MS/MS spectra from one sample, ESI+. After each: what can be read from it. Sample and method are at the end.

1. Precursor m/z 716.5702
{"ions": [[252.2694,17,"C17H34N+"],[264.2698,100,"C18H34N+"],[265.2715,29],[282.2806,14,"C18H36NO+"],[506.4923,10,"C33H64NO2+"],[518.4942,10],[519.4982,10],[520.4999,8],[536.5034,39,"C34H66NO3+"],[537.5087,9],[697.2995,8],[698.5601,48,"C40H76NO8+ (loss of H2O)"],[699.5660,8],[713.5534,18]]}
Call: C40H77NO9, [M+H]+: HexCer 34:1;O3 or an isomer (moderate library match). Compound class: hexosylceramide. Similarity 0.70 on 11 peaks. tR 737 s.

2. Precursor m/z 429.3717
{"ions": [[119.0872,3,"C9H11+"],[125.1333,3,"C9H17+"],[139.0753,3,"C8H11O2+"],[163.1101,12,"C11H15O+"],[165.0914,45,"C10H13O2+"],[175.1105,4,"C12H15O+"],[177.0923,5,"C11H13O2+"],[191.1079,10,"C12H15O2+"],[201.1292,6,"C14H17O+"],[205.1266,8],[205.1641,6],[303.2296,4,"C20H31O2+"],[427.3382,7],[429.3730,100,"precursor"]]}
Call: Composition C29H49O2+; not identified further. Estimated probability 0.92. tR 764 s.

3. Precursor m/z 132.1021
{"ions": [[86.0972,61,"C5H12N+ (loss of CH2O2)"],[90.0573,12],[111.0224,11],[132.1026,100,"precursor"]]}
Call: Ion C6H14NO2+, likely [M+H]+ of C6H13NO2; structure open. Class: Carboxylic acids and derivatives. Estimated probability 0.95. tR 719 s.
Chance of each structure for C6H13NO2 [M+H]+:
- 30% Isoleucine, CCC(C)C(N)C(=O)O
- 4% Leucine, CC(C)CC(N)C(=O)O
- 3% 2-(propylamino)propanoic acid, CCCNC(C)C(=O)O
- 63% none of these

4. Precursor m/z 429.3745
{"ions": [[109.1010,4,"C8H13+"],[135.0812,3,"C9H11O+"],[149.0974,9,"C10H13O+"],[163.1135,17],[165.0911,54,"C10H13O2+"],[166.0921,4],[177.0925,5,"C11H13O2+"],[191.1085,9,"C12H15O2+"],[205.1220,5,"C13H17O2+"],[219.1402,3],[331.2733,4],[336.0686,3],[427.2980,4],[429.3712,100,"precursor"]]}
Call: Composition C29H49O2+; not identified further. Class: Prenol lipids. Estimated probability 0.98. tR 763 s.
Chance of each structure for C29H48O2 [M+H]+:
- 26% Cc1c(C)c2c(c(C)c1O)CCC(C)(C=CCC(C)CCCC(C)CCCC(C)C)O2
- 74% none of these

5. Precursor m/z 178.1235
{"ions": [[91.0545,15,"C7H7+ (loss of C4H9NO)"],[101.0950,5,"C6H13O+ (loss of C5H3N)"],[119.0501,10,"C8H7O+ (loss of C3H9N)"],[136.0839,3],[138.1086,3],[178.1223,100,"precursor"]]}
Call: Composition C11H16NO+; not identified further. Estimated probability 0.95. tR 879 s.

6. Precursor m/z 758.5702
{"ions": [[117.0919,3],[124.9960,3],[175.1299,3],[184.0731,100,"C5H15NO4P+"],[185.0785,5],[267.1735,5],[273.1902,5],[286.8628,4],[437.3166,3],[438.2891,4],[755.5348,3],[756.4431,3],[756.5461,6],[758.5755,35,"precursor"]]}
Call: Lipid: PC 34:2 (C42H80NO8P, [M+H]+). tR 718 s.

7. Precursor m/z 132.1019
{"ions": [[86.0963,90,"C5H12N+ (loss of CH2O2)"],[100.0120,8],[106.0166,9],[110.9775,9],[126.0232,6],[132.1025,100,"precursor"]]}
Call: Ion C6H14NO2+, likely [M+H]+ of C6H13NO2; structure open. Class: Carboxylic acids and derivatives. Estimated probability 0.93. tR 619 s.
Chance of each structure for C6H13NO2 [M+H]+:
- 30% Isoleucine, CCC(C)C(N)C(=O)O
- 4% Leucine, CC(C)CC(N)C(=O)O
- 66% none of these

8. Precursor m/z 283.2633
{"ions": [[85.1005,22,"C6H13+"],[97.1012,23,"C7H13+"],[115.0765,24,"C6H11O2+"],[129.0923,21,"C7H13O2+"],[135.1171,33,"C10H15+"],[143.1031,25],[149.1335,22,"C11H17+"],[153.1284,40,"C10H17O+"],[157.1208,39,"C9H17O2+"],[163.1467,25],[181.1600,22,"C12H21O+"],[247.2403,54,"C18H31+ (loss of 2 H2O)"],[265.2514,100,"C18H33O+ (loss of H2O)"],[266.2548,18]]}
Call: Composition C18H35O2+; not identified further. Class: Fatty Acyls. Estimated probability 1.00. tR 628 s.

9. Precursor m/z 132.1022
{"ions": [[86.0960,100,"C5H12N+ (loss of CH2O2)"],[88.0030,6],[89.0023,3],[111.0155,3],[115.9646,4],[130.0780,7],[132.1022,75,"precursor"]]}
Call: Ion C6H14NO2+, likely [M+H]+ of C6H13NO2; structure open. Estimated probability 0.97. tR 618 s.
Chance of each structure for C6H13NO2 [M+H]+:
- 7% Leucine, CC(C)CC(N)C(=O)O
- 6% Isoleucine, CCC(C)C(N)C(=O)O
- 4% Norleucine, CCCCC(N)C(=O)O
- 83% none of these

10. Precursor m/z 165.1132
{"ions": [[83.0602,5,"C4H7N2+ (loss of C4H6N2)"],[95.0635,5],[148.0851,24,"C8H10N3+ (loss of NH3)"],[149.0897,13],[165.1138,100,"precursor"]]}
Call: Ion C8H13N4+, likely [M+H]+ of C8H12N4; structure open. Estimated probability 0.92. tR 879 s.
Chance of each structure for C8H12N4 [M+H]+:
- 7% (2-cyclopropyl-6-methylpyrimidin-4-yl)hydrazine, Cc1cc(NN)nc(C2CC2)n1
- 3% (6-methyl-5,6-dihydroimidazo[1,2-a]pyridin-3-yl)hydrazine, CC1C=Cc2ncc(NN)n2C1
- 90% none of these

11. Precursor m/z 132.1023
{"ions": [[86.0954,47,"C5H12N+ (loss of CH2O2)"],[87.0959,5],[118.0220,12],[121.9672,5],[132.1008,100,"precursor"]]}
Call: Ion C6H14NO2+, likely [M+H]+ of C6H13NO2; structure open. Estimated probability 0.98. tR 720 s.
Chance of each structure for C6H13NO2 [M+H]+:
- 34% Leucine, CC(C)CC(N)C(=O)O
- 4% Isoleucine, CCC(C)C(N)C(=O)O
- 62% none of these

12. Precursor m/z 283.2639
{"ions": [[81.0691,34,"C6H9+"],[83.0864,29,"C6H11+"],[95.0854,33,"C7H11+"],[107.0862,24,"C8H11+"],[123.1185,22],[139.1137,45],[157.1201,26],[163.1494,26],[171.1392,27,"C10H19O2+"],[181.1617,25],[247.2419,100,"C18H31+ (loss of 2 H2O)"],[265.2538,69,"C18H33O+ (loss of H2O)"],[266.2607,35],[283.2608,57]]}
Call: Composition C18H35O2+; not identified further. Estimated probability 1.00. tR 629 s.

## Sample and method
Source: Mus musculus
Acquired on: maXis
Preparation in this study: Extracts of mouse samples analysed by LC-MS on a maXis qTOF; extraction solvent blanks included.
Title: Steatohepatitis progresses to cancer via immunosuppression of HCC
